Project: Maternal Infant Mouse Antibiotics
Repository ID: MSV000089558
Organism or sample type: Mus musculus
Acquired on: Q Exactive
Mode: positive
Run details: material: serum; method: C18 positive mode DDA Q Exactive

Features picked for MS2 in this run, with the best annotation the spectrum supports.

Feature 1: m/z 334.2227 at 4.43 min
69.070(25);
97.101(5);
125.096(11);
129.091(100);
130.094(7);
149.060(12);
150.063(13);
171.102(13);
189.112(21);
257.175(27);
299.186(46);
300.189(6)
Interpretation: C16H32NO6+; most likely C16H28O6 as [M+NH4]+. No structure assigned.
Structure candidates for C16H28O6 [M+NH4]+, most likely first: CC(=O)OCC(C)(C)COC(=O)CCCCCCCC(=O)O (in silico) 0.20; other 0.80

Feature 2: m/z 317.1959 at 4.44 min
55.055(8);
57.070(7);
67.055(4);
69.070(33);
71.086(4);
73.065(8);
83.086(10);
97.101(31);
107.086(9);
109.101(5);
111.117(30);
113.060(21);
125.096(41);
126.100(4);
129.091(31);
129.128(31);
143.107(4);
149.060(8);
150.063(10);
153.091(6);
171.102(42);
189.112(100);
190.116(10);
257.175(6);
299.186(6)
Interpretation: Assigned ions: 189.112 C9H17O4+, 171.102 C9H15O3+. C16H29O6+; most likely C16H28O6 as [M+H]+. No structure assigned.

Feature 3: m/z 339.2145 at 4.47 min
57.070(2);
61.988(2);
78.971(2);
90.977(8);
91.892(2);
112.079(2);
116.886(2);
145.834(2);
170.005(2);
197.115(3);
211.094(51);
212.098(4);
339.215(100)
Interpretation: C17H32NaO5+; most likely C17H32O5 as [M+Na]+. No structure assigned. This ion alone may not settle the call.

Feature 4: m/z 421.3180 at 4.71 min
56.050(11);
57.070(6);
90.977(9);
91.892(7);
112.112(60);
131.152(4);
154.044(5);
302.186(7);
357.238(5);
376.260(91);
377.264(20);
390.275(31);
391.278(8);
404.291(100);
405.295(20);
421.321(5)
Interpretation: Ion formula C23H41N4O3+; adduct and structure open.

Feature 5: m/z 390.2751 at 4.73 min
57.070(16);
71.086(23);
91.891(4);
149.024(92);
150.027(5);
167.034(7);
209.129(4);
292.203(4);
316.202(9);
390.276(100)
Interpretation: Tentative composition C22H36N3O3+. This ion alone may not settle the call. Possibly an in-source product of 4.

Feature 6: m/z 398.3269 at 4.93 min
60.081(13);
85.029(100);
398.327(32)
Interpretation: Fragment formulas: 85.029 C4H5O2+, 60.081 C3H10N+. Ion formula C23H44NO4+; adduct and structure open.

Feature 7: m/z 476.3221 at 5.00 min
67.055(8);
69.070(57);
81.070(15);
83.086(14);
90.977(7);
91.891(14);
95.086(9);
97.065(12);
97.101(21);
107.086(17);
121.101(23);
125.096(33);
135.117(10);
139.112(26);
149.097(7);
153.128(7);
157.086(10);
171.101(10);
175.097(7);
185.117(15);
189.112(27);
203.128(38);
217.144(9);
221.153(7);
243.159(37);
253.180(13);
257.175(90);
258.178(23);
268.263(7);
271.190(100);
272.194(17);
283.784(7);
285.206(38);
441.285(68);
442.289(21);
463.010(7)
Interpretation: C24H46NO8+; most likely C24H42O8 as [M+NH4]+. No structure assigned.
Structure candidates for C24H42O8 [M+NH4]+, most likely first: CC(C)(COC(=O)CCCCCCCCC(=O)O)COC(=O)CCCCCCCC(=O)O (in silico) 0.17; 10-[4-(9-carboxynonanoyloxy)butoxy]-10-oxodecanoic acid, O=C(O)CCCCCCCCC(=O)OCCCCOC(=O)CCCCCCCCC(=O)O 0.04; other 0.79

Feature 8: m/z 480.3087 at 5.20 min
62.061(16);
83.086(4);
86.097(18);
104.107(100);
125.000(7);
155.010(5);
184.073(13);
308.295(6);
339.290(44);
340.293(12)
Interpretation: Main product ions: 339.290 C21H39O3+, 184.073 C5H15NO4P+, 125.000 C2H6O4P+, 104.107 C5H14NO+, 86.097 C5H12N+, 62.061 C2H8NO+. Ion formula C23H47NO7P+; adduct and structure open.

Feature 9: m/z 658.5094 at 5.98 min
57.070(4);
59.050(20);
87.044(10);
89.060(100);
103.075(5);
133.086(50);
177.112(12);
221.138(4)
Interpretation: C33H72NO11+; most likely C33H68O11 as [M+NH4]+. No structure assigned.
Structure candidates for C33H68O11 [M+NH4]+, most likely first: C13-Alcohol-10-ethoxylate, CCCCCCCCCCCCCOCCOCCOCCOCCOCCOCCOCCOCCOCCOCCO 0.22; CCCCCCCCCCCC(C)OCCOCCOCCOCCOCCOCCOCCOCCOCCOCCO 0.20; CC(C)CCCCCCCCCCOCCOCCOCCOCCOCCOCCOCCOCCOCCOCCO 0.05; other 0.53

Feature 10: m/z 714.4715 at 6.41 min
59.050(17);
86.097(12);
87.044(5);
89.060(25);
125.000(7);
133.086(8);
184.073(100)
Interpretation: Ion formula C38H69NO9P+; adduct and structure open.

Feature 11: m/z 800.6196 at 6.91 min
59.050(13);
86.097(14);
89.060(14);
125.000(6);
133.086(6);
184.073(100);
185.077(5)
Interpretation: Fragments: 184.073 C5H15NO4P+, 125.000 C2H6O4P+, 86.097 C5H12N+, 59.050 C3H7O+. C45H87NO8P+; most likely C45H86NO8P as [M+H]+. No structure assigned.

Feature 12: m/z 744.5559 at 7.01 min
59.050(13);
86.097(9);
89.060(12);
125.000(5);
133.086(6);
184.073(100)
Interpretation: Fragments: 184.073 C5H15NO4P+, 59.050 C3H7O+. Ion formula C41H79NO8P+; adduct and structure open.

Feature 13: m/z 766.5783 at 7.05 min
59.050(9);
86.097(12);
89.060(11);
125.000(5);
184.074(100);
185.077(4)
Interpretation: Lipid: PC O-36:5 (C44H80NO7P, [M+H]+).

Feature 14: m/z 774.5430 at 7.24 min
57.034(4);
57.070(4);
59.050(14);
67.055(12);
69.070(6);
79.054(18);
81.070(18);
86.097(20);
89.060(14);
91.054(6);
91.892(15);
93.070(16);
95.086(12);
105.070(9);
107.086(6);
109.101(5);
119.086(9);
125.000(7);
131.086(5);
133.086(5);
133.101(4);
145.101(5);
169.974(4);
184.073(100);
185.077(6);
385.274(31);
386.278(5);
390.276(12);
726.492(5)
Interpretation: Ion formula C45H77NO7P+; adduct and structure open. Likely class: Glycerophospholipids.

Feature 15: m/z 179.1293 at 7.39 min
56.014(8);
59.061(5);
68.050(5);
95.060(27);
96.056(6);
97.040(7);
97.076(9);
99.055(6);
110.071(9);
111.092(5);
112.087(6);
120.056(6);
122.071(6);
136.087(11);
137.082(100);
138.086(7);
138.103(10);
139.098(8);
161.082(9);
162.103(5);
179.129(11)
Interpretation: Assigned ions: 138.103 C7H12N3+, 137.082 C6H9N4+, 136.087 C7H10N3+, 110.071 C5H8N3+, 97.076 C5H9N2+, 95.060 C5H7N2+. Ion formula C9H15N4+; adduct and structure open.
